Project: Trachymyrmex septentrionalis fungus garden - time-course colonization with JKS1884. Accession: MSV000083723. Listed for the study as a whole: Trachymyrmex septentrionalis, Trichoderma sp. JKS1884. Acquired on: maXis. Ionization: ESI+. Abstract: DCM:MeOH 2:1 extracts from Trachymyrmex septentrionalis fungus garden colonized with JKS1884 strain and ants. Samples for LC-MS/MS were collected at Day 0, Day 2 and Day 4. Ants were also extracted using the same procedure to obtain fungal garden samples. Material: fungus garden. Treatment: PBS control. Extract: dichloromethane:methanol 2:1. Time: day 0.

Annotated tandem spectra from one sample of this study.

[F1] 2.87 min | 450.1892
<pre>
99.061 : 34%,
127.054 : 24% = C10H7+,
130.052 : 92% = C8H6N2+•,
133.054 : 14%,
145.063 : 100% = C8H7N3+•,
153.068 : 38%,
175.082 : 17%,
177.035 : 97%,
178.021 : 19% = C8H6N2OS+•,
181.064 : 34%,
184.121 : 11%,
195.044 : 36%,
199.072 : 84% = C8H11N2O4+,
200.075 : 13%,
211.071 : 12%,
223.146 : 11% = C12H19N2O2+,
231.045 : 11%,
274.107 : 14% = C7H20N3O6S+
</pre>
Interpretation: C18H32N3O8S+; most likely C18H31N3O8S as [M+H]+. No structure assigned. Class: Carboxylic acids and derivatives. (p = 0.96)

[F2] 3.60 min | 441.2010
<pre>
117.039 : 3%,
134.041 : 1%,
145.031 : 32%,
146.036 : 4%,
149.062 : 4%,
177.057 : 100% = C10H9O3+ feruloyl acylium,
178.060 : 13%,
248.128 : 2%,
265.152 : 7%,
284.088 : 2%
</pre>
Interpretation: [M+H]+ of C24H28N2O6: Diferuloyl putrescine, COc1cc(C=CC(=O)NCCCCNC(=O)C=Cc2ccc(O)c(OC)c2)ccc1O. Class: Cinnamic acids and derivatives. (p = 0.94).
Chance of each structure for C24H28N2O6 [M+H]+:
- Diferuloyl putrescine, COc1cc(C=CC(=O)NCCCCNC(=O)C=Cc2ccc(O)c(OC)c2)ccc1O, p=0.94
- not listed, p=0.06

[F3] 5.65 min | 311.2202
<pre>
95.095 : 9%,
97.036 : 6%,
121.065 : 6% = C8H9O+,
131.092 : 10%,
139.115 : 8%,
141.094 : 5%,
143.098 : 6%,
147.119 : 7%,
149.135 : 5%,
151.115 : 15%,
163.118 : 6%,
181.163 : 6%,
195.141 : 9%,
211.142 : 5%,
275.197 : 8%,
293.211 : 100% = C18H29O3+ (H2O lost),
294.220 : 9%,
294.272 : 7%
</pre>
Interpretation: C18H31O4+; most likely C18H30O4 as [M+H]+. No structure assigned. (p = 0.94)

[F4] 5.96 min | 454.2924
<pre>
95.092 : 1%,
98.988 : 2%,
109.107 : 1%,
155.013 : 5%,
173.023 : 3%,
216.064 : 1%,
239.239 : 5% = C16H31O+,
240.239 : 1%,
257.248 : 2%,
282.280 : 16% = C18H36NO+,
283.284 : 3%,
313.273 : 100%,
314.278 : 17%,
315.279 : 1%
</pre>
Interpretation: Lipid: LPE 16:0 (C21H44NO7P, [M+H]+).

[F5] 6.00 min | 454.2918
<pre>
97.105 : 6%,
105.115 : 7%,
107.091 : 10%,
109.095 : 6%,
128.075 : 13%,
145.106 : 9%,
151.112 : 7% = C10H15O+,
155.011 : 10% = C3H8O5P+,
157.107 : 6%,
173.023 : 6%,
185.063 : 8%,
203.178 : 10%,
255.208 : 8%,
282.281 : 15% = C18H36NO+,
283.276 : 8%,
313.273 : 100%,
314.272 : 13% = C18H36NO3+,
377.231 : 6%
</pre>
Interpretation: Level 3: LPE 16:0 | C21H44NO7P | [M+H]+.

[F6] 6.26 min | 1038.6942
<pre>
269.186 : 11%,
299.171 : 10%,
340.259 : 11%,
368.253 : 57%,
369.257 : 12%,
453.305 : 100%,
454.307 : 26%,
510.326 : 18%,
567.349 : 49%,
568.352 : 16%,
666.418 : 52%,
667.419 : 18%,
751.471 : 47%,
752.473 : 24%,
808.494 : 22%,
809.497 : 9%,
921.579 : 15% = C44H77N10O11+,
922.583 : 8% = C43H76N11O11+
</pre>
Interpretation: C50H92N11O12+; most likely C50H91N11O12 as [M+H]+. No structure assigned. Class: Polypeptides. (p = 0.97).
Chance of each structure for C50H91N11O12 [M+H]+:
- CCCCCCCC(=O)NC(C)(C)C(=O)NCC(=O)NC(C(=O)NC(C)(C)C(=O)NCC(=O)NCC(=O)NC(C(=O)NC(C)(C)C(=O)NCC(=O)NC(C(=O)NC(CO)CC(C)C)C(C)CC)C(C)C)C(C)C, p=0.48
- not listed, p=0.52

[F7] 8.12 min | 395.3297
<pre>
157.104 : 57%,
159.118 : 30% = C12H15+,
169.104 : 24%,
171.118 : 26% = C13H15+,
183.119 : 33% = C14H15+,
185.134 : 41% = C14H17+,
195.118 : 43% = C15H15+,
197.134 : 42% = C15H17+,
199.149 : 49% = C15H19+,
209.135 : 36%,
211.149 : 100% = C16H19+,
213.165 : 45% = C16H21+,
223.150 : 45% = C17H19+,
225.164 : 24% = C17H21+,
237.165 : 25% = C18H21+,
251.181 : 71% = C19H23+,
253.194 : 50%,
377.317 : 32%
</pre>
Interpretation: Composition C28H43O+; not identified further. Class: Steroids and steroid derivatives. (p = 1.00).
Chance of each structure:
- Cerevisterol, CC(C)C(C)C=CC(C)C1CCC2C3=CC(O)C4(O)CC(O)CCC4(C)C3CCC21C as [M+H-2H2O]+, p=0.21
- ergosta-5,7,22,24(28)-tetraen-3beta-ol, C=C(C=CC(C)C1CCC2C3=CC=C4CC(O)CCC4(C)C3CCC21C)C(C)C as [M+H]+, p=0.14
- 2beta,3beta,12alpha-trihydroxyergosta-7,22-diene, CC(C)C(C)C=CC(C)C1CCC2C3=CCC4CC(O)C(O)CC4(C)C3CC(O)C21C as [M+H-2H2O]+, p=0.06
- not listed, p=0.59
